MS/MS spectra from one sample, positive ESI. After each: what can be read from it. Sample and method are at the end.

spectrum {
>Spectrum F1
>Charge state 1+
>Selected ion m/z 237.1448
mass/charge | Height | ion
176.0921 | 100 | C7H14NO4+ (C2H7NO lost)
99.0919 | 64 | C5H11N2+ (C4H10O5 lost)
219.1345 | 64 | C9H19N2O4+ (H2O lost)
158.0816 | 60 | C7H12NO3+ (C2H9NO2 lost)
237.1450 | 38 | precursor
129.1024 | 37 | C6H13N2O+ (C3H8O4 lost)
84.9600 | 36 | 
201.1237 | 27 | C9H17N2O3+ (2 H2O lost)
86.0603 | 24 | C4H8NO+ (C5H13NO4 lost)
218.9485 | 17 | 
}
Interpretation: Ion C9H21N2O5+, likely [M+H]+ of C9H20N2O5; structure open. Likely class: Organooxygen compounds. Retention time: 0.8 min.

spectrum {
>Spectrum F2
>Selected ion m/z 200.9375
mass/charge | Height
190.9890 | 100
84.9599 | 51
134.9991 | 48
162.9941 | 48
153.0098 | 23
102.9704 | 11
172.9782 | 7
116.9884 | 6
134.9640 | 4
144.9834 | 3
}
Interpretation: No confident match or formula. Retention time: 0.9 min.

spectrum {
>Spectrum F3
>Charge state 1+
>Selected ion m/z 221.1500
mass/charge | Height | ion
72.0812 | 100 | C4H10N+ (C5H11NO4 lost)
186.1128 | 28 | C9H16NO3+ (H2O + NH3 lost)
221.1502 | 19 | precursor
168.1023 | 18 | C9H14NO2+ (2 H2O + NH3 lost)
204.1235 | 16 | C9H18NO4+ (NH3 lost)
88.9528 | 13 | 
192.9865 | 11 | 
185.1289 | 8 | C9H17N2O2+ (2 H2O lost)
70.0655 | 7 | C4H8N+ (C5H13NO4 lost)
144.1022 | 7 | C7H14NO2+ (C2H7NO2 lost)
}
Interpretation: Ion C9H21N2O4+, likely [M+H]+ of C9H20N2O4; structure open. Likely class: Organooxygen compounds. Retention time: 0.9 min.
Possible structures for C9H20N2O4 [M+H]+ (probability): NCCCCNCC(=O)C(O)C(O)CO (in silico): 18% | 2-(4-aminobutylamino)oxane-3,4,5-triol, NCCCCNC1OCC(O)C(O)C1O: 7% | not listed: 75%

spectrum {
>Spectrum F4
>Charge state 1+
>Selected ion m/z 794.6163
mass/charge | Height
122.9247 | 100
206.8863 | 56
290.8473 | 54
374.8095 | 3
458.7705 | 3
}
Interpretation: Unassigned. Retention time: 1.0 min.

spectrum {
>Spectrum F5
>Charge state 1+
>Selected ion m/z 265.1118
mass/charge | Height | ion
122.0715 | 100 | C6H8N3+ (C6H9NOS lost)
144.0481 | 32 | C6H10NOS+ (C6H7N3 lost)
81.0451 | 11 | C4H5N2+ (C8H12N2OS lost)
265.1121 | 6 | precursor
}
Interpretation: Ion formula C12H17N4OS+; adduct and structure open. Likely class: Diazines. Retention time: 1.0 min.

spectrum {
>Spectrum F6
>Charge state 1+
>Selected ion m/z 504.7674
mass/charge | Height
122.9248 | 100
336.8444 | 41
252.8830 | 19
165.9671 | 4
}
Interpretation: No annotation. Retention time: 1.0 min.

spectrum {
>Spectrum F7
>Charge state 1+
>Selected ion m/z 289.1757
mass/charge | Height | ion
84.0811 | 100 | C5H10N+
289.1754 | 61 | precursor
82.0655 | 18 | C5H8N+
112.1122 | 13 | C7H14N+ (C6H11NO5 lost)
98.0967 | 10 | C6H12N+ (C7H13NO5 lost)
271.1659 | 8 | C13H23N2O4+ (H2O lost)
96.0809 | 5 | C6H10N+ (C7H15NO5 lost)
129.1389 | 4 | C7H17N2+ (C6H8O5 lost)
108.0808 | 4 | 
139.1232 | 4 | 
}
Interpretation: Ion formula C13H25N2O5+; adduct and structure open. Retention time: 1.0 min.

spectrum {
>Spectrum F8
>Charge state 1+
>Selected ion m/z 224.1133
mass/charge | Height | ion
206.1029 | 100 | C8H16NO5+ (H2O lost)
188.0922 | 60 | C8H14NO4+ (2 H2O lost)
86.0603 | 43 | C4H8NO+ (C4H10O5 lost)
74.0605 | 37 | C3H8NO+ (C5H10O5 lost)
158.0816 | 27 | C7H12NO3+ (CH6O3 lost)
140.0708 | 25 | C7H10NO2+ (CH8O4 lost)
97.0286 | 17 | C5H5O2+ (C3H13NO4 lost)
128.0708 | 13 | C6H10NO2+ (C2H8O4 lost)
224.1131 | 12 | precursor
170.0816 | 11 | C8H12NO3+ (3 H2O lost)
}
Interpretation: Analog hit: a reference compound | CC(NC(C=O)C(O)C(O)C(O)CO)C(O)O | [M+H]+ | delta -30.0106 | -CH2O. So [M+H]+ of C8H17NO6. Retention time: 1.1 min.

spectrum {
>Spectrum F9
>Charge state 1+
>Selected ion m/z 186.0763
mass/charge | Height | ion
140.0708 | 100 | C7H10NO2+ (CH2O2 lost)
186.0765 | 34 | precursor
122.0603 | 32 | C7H8NO+ (CH2O2 + H2O lost)
94.0653 | 10 | C6H8N+ (C2H4O4 lost)
96.0445 | 9 | 
85.0286 | 9 | 
168.0658 | 8 | 
98.0603 | 7 | C5H8NO+ (C3H4O3 lost)
97.0286 | 7 | 
114.0551 | 4 | C5H8NO2+ (C3H4O2 lost)
}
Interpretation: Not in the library, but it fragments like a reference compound (CCC(NC(CC(=O)O)C(=O)O)C(=O)O) offset by -34.0055 = -H2O2. That gives C8H11NO4 ([M+H]+). Probably H2O2 fewer; the site is not known. The link is tentative. Retention time: 1.1 min.

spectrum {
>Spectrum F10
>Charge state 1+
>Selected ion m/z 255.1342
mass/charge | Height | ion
138.0553 | 100 | C7H8NO2+ (C5H11NO2 lost)
91.0392 | 19 | C3H7O3+ (C9H12N2O lost)
85.0287 | 17 | C4H5O2+ (C8H14N2O2 lost)
93.0548 | 12 | C3H9O3+ (C9H10N2O lost)
97.0287 | 8 | C5H5O2+ (C7H14N2O2 lost)
75.0445 | 7 | C3H7O2+ (C9H12N2O2 lost)
145.0500 | 6 | C6H9O4+ (C6H10N2 lost)
127.0392 | 5 | C6H7O3+ (C6H12N2O lost)
73.0288 | 5 | C3H5O2+ (C9H14N2O2 lost)
163.0605 | 4 | 
}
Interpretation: Ion formula probably C12H19N2O4+. Retention time: 1.2 min.

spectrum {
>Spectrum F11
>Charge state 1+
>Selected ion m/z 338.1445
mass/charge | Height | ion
302.1234 | 100 | C13H20NO7+ (2 H2O lost)
320.1342 | 89 | C13H22NO8+ (H2O lost)
254.1026 | 77 | C12H16NO5+ (CH8O4 lost)
84.0447 | 41 | C4H6NO+
97.0286 | 38 | C5H5O2+
85.0286 | 36 | C4H5O2+
130.0501 | 30 | C5H8NO3+
208.0610 | 30 | C10H10NO4+ (C3H14O5 lost)
176.0921 | 29 | C7H14NO4+ (C6H10O5 lost)
130.0865 | 25 | C6H12NO2+
}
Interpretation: Ion C13H24NO9+, likely [M+H]+ of C13H23NO9; structure open. Likely class: Carboxylic acids and derivatives. Retention time: 1.3 min.
Possible structures for C13H23NO9 [M+H]+ (probability): CCOC(=O)CCC(NCC(=O)C(O)C(O)C(O)CO)C(=O)O (in silico): 15% | not listed: 85%

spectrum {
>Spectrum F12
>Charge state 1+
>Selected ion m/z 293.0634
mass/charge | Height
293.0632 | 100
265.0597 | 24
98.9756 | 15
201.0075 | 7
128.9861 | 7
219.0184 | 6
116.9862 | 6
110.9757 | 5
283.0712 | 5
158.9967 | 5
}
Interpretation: No annotation. Retention time: 1.3 min.

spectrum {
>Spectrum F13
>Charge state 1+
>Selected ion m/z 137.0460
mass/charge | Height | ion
137.0465 | 100 | precursor
110.0352 | 5 | C4H4N3O+ (HCN lost)
122.0364 | 5 | 
94.0406 | 4 | C4H4N3+ (HNCO lost)
119.0355 | 4 | C5H3N4+ (H2O lost)
120.0392 | 2 | 
94.0653 | 1 | 
110.0605 | 1 | 
91.0543 | 1 | 
95.0437 | 1 | 
}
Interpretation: Ion C5H5N4O+, likely [M+H]+ of C5H4N4O; structure open. Retention time: 1.4 min.
Possible structures for C5H4N4O [M+H]+ (probability): Hypoxanthine, Oc1ncnc2nc[nH]c12: 23% | Allopurinol, Oc1ncnc2n[nH]cc12: 13% | 2-Hydroxypurine, O=c1ncc2[nH]cnc2[nH]1: 8% | not listed: 56%

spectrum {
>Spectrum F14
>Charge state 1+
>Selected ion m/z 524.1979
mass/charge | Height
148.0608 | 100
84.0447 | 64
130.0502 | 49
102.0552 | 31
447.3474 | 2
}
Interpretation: Formula only (level 4): ion C21H34NO14+; adduct uncertain. Retention time: 1.4 min.

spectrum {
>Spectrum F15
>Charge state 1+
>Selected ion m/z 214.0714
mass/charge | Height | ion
150.0554 | 100 | C8H8NO2+ (CH2O2 + H2O lost)
196.0609 | 68 | C9H10NO4+ (H2O lost)
122.0603 | 59 | C7H8NO+ (C2H4O4 lost)
168.0660 | 35 | C8H10NO3+ (CH2O2 lost)
94.0653 | 26 | C6H8N+ (C3H4O5 lost)
84.0447 | 22 | C4H6NO+ (C5H6O4 lost)
140.0708 | 13 | C7H10NO2+ (C2H2O3 lost)
85.0287 | 11 | C4H5O2+ (C5H7NO3 lost)
214.0722 | 11 | precursor
119.0180 | 7 | 
}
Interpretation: Ion formula C9H12NO5+; adduct and structure open. Likely class: Carboxylic acids and derivatives. Retention time: 1.5 min.

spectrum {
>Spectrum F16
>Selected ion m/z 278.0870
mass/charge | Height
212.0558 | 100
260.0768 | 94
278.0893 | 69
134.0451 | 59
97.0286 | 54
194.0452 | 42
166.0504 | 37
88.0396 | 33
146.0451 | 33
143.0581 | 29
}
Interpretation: No annotation. Retention time: 1.6 min.

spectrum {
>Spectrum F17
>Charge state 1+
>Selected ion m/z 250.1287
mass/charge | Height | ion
186.1128 | 100 | C9H16NO3+ (CH2O2 + H2O lost)
232.1184 | 75 | C10H18NO5+ (H2O lost)
214.1078 | 63 | C10H16NO4+ (2 H2O lost)
168.1022 | 37 | C9H14NO2+ (CH6O4 lost)
204.1235 | 31 | C9H18NO4+ (CH2O2 lost)
72.0812 | 21 | C4H10N+ (C6H10O6 lost)
84.0810 | 17 | C5H10N+ (C5H10O6 lost)
196.0607 | 16 | 
131.0579 | 12 | 
150.0916 | 11 | C9H12NO+ (CH8O5 lost)
}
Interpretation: Ion C10H20NO6+, likely [M+H]+ of C10H19NO6; structure open. Likely class: Carboxylic acids and derivatives. Retention time: 1.7 min.
Possible structures for C10H19NO6 [M+H]+ (probability): CC(C)C(NCC1(O)OCC(O)C1O)C(=O)O (in silico): 14% | CC(C)C(NCC(=O)C(O)C(O)CO)C(=O)O: 13% | O=C(O)CCCCNCC1(O)OCC(O)C1O: 4% | not listed: 69%

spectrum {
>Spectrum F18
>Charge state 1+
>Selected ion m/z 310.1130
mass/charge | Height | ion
310.1133 | 100 | precursor
148.0607 | 61 | C5H10NO4+ (C6H10O5 lost)
264.1081 | 57 | C10H18NO7+ (CH2O2 lost)
84.0447 | 52 | C4H6NO+
102.0552 | 51 | C4H8NO2+
126.0552 | 49 | C6H8NO2+ (C5H12O7 lost)
130.0501 | 47 | C5H8NO3+ (C6H12O6 lost)
292.1031 | 28 | C11H18NO8+ (H2O lost)
162.0765 | 26 | C6H12NO4+ (C5H8O5 lost)
226.0717 | 22 | C10H12NO5+ (CH8O4 lost)
}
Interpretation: Ion C11H20NO9+, likely [M+H]+ of C11H19NO9; structure open. Likely class: Carboxylic acids and derivatives. Retention time: 1.7 min.
Possible structures for C11H19NO9 [M+H]+ (probability): O=CC(NC(CCC(=O)O)C(=O)O)C(O)C(O)C(O)CO: 11% | not listed: 89%

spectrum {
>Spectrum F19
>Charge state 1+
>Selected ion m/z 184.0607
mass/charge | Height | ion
138.0552 | 100 | C7H8NO2+ (CH2O2 lost)
184.0608 | 60 | precursor
111.0443 | 13 | C6H7O2+ (C2H3NO2 lost)
166.0502 | 5 | C8H8NO3+ (H2O lost)
119.0180 | 3 | 
}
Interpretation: Ion C8H10NO4+, likely [M+H]+ of C8H9NO4; structure open. Retention time: 1.8 min.

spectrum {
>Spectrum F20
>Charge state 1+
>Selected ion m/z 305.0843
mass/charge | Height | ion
305.0842 | 100 | precursor
143.0317 | 16 | C4H8NaO4+ (C6H10O5 lost)
259.0791 | 10 | C9H16NaO7+ (CH2O2 lost)
185.0425 | 4 | C6H10NaO5+ (C4H8O4 lost)
186.0765 | 4 | 
114.0552 | 2 | 
287.1239 | 2 | 
85.0287 | 1 | C4H5O2+
84.0810 | 1 | 
142.0863 | 1 | 
}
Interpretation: Ion C10H18NaO9+, likely [M+Na]+ of C10H18O9; structure open. Retention time: 1.8 min.
Possible structures for C10H18O9 [M+Na]+ (probability): O=C(O)C(O)CCOC1OC(CO)C(O)C(O)C1O (in silico): 13% | CC(O)(COC1OC(CO)C(O)C(O)C1O)C(=O)O: 4% | not listed: 83%

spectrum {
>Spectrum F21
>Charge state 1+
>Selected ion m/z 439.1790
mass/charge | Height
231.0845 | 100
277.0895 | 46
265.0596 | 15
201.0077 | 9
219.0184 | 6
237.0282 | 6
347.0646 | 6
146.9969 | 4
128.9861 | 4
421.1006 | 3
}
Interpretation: Unassigned. Retention time: 1.9 min.

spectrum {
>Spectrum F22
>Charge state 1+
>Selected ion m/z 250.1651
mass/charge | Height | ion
232.1547 | 100 | C11H22NO4+ (H2O lost)
176.0920 | 16 | C7H14NO4+ (C4H10O lost)
250.1652 | 11 | precursor
214.1441 | 9 | C11H20NO3+ (2 H2O lost)
136.0620 | 6 | 
100.1122 | 4 | C6H14N+ (C5H10O5 lost)
85.0286 | 3 | 
204.0877 | 3 | 
158.0817 | 3 | 
97.0286 | 2 | 
}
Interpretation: Ion C11H24NO5+, likely [M+H]+ of C11H23NO5; structure open. Likely class: Organooxygen compounds. Retention time: 2.2 min.
Possible structures for C11H23NO5 [M+H]+ (probability): 3,4,5,6-tetrahydroxy-2-(pentylamino)hexanal, CCCCCNC(C=O)C(O)C(O)C(O)CO: 9% | CC(C)CCNCC1OC(O)(CO)C(O)C1O: 4% | CC(C)CCNC(C=O)C(O)C(O)C(O)CO (in silico): 3% | not listed: 84%

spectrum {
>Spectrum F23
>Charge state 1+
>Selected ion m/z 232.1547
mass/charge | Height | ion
232.1547 | 100 | precursor
114.0552 | 27 | C5H8NO2+ (C6H14O2 lost)
160.0608 | 24 | C6H10NO4+ (C5H12 lost)
176.0921 | 23 | C7H14NO4+ (C4H8 lost)
84.0446 | 18 | C4H6NO+ (C7H16O3 lost)
214.1441 | 18 | C11H20NO3+ (H2O lost)
142.0503 | 9 | 
100.1122 | 8 | C6H14N+ (C5H8O4 lost)
140.0707 | 6 | 
158.0815 | 6 | C7H12NO3+ (C4H10O lost)
}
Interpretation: Ion formula C11H22NO4+; adduct and structure open. Retention time: 2.2 min.

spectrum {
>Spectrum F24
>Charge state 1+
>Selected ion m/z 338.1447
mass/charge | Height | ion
302.1231 | 100 | C13H20NO7+ (2 H2O lost)
320.1341 | 87 | C13H22NO8+ (H2O lost)
254.1025 | 83 | C12H16NO5+ (CH8O4 lost)
97.0285 | 42 | C5H5O2+
84.0446 | 42 | C4H6NO+
85.0286 | 36 | C4H5O2+
130.0501 | 29 | C5H8NO3+
176.0920 | 29 | C7H14NO4+ (C6H10O5 lost)
208.0608 | 27 | C10H10NO4+ (C3H14O5 lost)
130.0864 | 27 | C6H12NO2+
}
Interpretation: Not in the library, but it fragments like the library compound (O=CC(NC(CCC(=O)O)C(=O)O)C(O)C(O)C(O)CO) offset by +28.0313 = +C2H4. So [M+H]+ of C13H23NO9. The link is tentative. Retention time: 2.2 min.

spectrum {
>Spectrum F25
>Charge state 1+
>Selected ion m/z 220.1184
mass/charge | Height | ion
146.0814 | 100 | C6H12NO3+ (C3H6O2 lost)
174.1128 | 76 | C8H16NO3+ (CH2O2 lost)
116.0707 | 43 | C5H10NO2+ (C4H8O3 lost)
130.0865 | 39 | C6H12NO2+ (C3H6O3 lost)
220.1183 | 36 | precursor
100.0758 | 29 | C5H10NO+ (C4H8O4 lost)
128.0708 | 28 | C6H10NO2+ (C3H8O3 lost)
70.0655 | 27 | C4H8N+ (C5H10O5 lost)
102.0551 | 23 | C4H8NO2+ (C5H10O3 lost)
74.0604 | 8 | C3H8NO+ (C6H10O4 lost)
}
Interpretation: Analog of 2-Amino-4-ethoxy-3-hydroxybutanoic acid (CCOCC(O)C(N)C(=O)O); mass difference +56.0262, +C3H4O. Likely C9H17NO5, observed as [M+H]+. The link is tentative. Retention time: 2.3 min.

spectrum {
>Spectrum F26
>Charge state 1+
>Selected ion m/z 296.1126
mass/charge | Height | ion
250.1077 | 100 | C13H16NO4+ (CH2O2 lost)
278.1024 | 81 | C14H16NO5+ (H2O lost)
123.0442 | 49 | C7H7O2+ (C7H11NO4 lost)
296.1129 | 41 | precursor
136.0759 | 36 | C8H10NO+ (C6H8O5 lost)
107.0493 | 34 | C7H7O+ (C7H11NO5 lost)
165.0551 | 32 | C9H9O3+ (C5H9NO3 lost)
148.0759 | 29 | C9H10NO+ (C5H8O5 lost)
114.0552 | 29 | C5H8NO2+ (C9H10O4 lost)
119.0494 | 28 | C8H7O+ (C6H11NO5 lost)
}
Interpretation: Ion formula C14H18NO6+; adduct and structure open. Likely class: Carboxylic acids and derivatives. Retention time: 2.5 min.

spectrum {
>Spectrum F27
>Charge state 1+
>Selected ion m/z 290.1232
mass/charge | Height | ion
208.0972 | 100 | C11H14NO3+ (CH6O4 lost)
272.1130 | 79 | C12H18NO6+ (H2O lost)
81.0338 | 69 | C5H5O+
97.0286 | 65 | C5H5O2+ (C7H15NO5 lost)
290.1240 | 56 | precursor
134.0603 | 54 | C8H8NO+ (C4H12O6 lost)
85.0286 | 50 | C4H5O2+
254.1025 | 48 | C12H16NO5+ (2 H2O lost)
84.0447 | 47 | C4H6NO+
162.0553 | 44 | C9H8NO2+ (C3H12O5 lost)
}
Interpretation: Ion formula C12H20NO7+; adduct and structure open. Likely class: Carboxylic acids and derivatives. Retention time: 2.5 min.

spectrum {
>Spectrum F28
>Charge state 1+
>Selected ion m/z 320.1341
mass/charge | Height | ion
254.1026 | 100 | C12H16NO5+ (CH6O3 lost)
302.1232 | 87 | C13H20NO7+ (H2O lost)
97.0286 | 55 | C5H5O2+
84.0446 | 54 | C4H6NO+
85.0286 | 51 | C4H5O2+
320.1350 | 47 | precursor
208.0611 | 38 | C10H10NO4+ (C3H12O4 lost)
130.0865 | 34 | C6H12NO2+ (C7H10O6 lost)
176.0920 | 31 | C7H14NO4+ (C6H8O4 lost)
130.0501 | 29 | C5H8NO3+ (C8H14O5 lost)
}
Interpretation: Ion formula C13H22NO8+; adduct and structure open. Retention time: 2.6 min.

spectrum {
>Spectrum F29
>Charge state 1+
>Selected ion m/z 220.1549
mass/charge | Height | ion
202.1441 | 100 | C10H20NO3+ (H2O lost)
146.0814 | 52 | C6H12NO3+ (C4H10O lost)
220.1551 | 14 | precursor
184.1335 | 7 | C10H18NO2+ (2 H2O lost)
120.0577 | 6 | 
86.0603 | 6 | C4H8NO+ (C6H14O3 lost)
142.1228 | 6 | C8H16NO+ (C2H6O3 lost)
191.9718 | 5 | 
155.0466 | 5 | 
88.1122 | 4 | C5H14N+ (C5H8O4 lost)
}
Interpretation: Ion C10H22NO4+, likely [M+H]+ of C10H21NO4; structure open. Retention time: 2.9 min.

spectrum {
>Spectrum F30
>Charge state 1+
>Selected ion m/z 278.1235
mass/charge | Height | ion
278.1237 | 100 | precursor
204.0871 | 98 | C8H14NO5+ (C3H6O2 lost)
168.0659 | 92 | C8H10NO3+ (C3H10O4 lost)
232.1185 | 78 | C10H18NO5+ (CH2O2 lost)
84.0446 | 66 | C4H6NO+ (C7H14O6 lost)
156.0658 | 60 | C7H10NO3+ (C4H10O4 lost)
140.0709 | 54 | C7H10NO2+ (C4H10O5 lost)
186.0765 | 41 | C8H12NO4+ (C3H8O3 lost)
242.1029 | 40 | C11H16NO5+ (2 H2O lost)
214.0716 | 35 | C9H12NO5+ (C2H8O2 lost)
}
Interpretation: Ion C11H20NO7+, likely [M+H]+ of C11H19NO7; structure open. Likely class: Carboxylic acids and derivatives. Retention time: 3.2 min.

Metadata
Species named by the depositors: Solanum lycopersicum
Instrument: Q Exactive
Preparation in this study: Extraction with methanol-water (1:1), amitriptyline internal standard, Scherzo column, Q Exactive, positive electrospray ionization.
Material: soil
Method: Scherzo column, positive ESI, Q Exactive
Extract: methanol-water (1:1)
Project: Tomato Endophyte Positive Mode
Keywords: Tomato, Endophyte
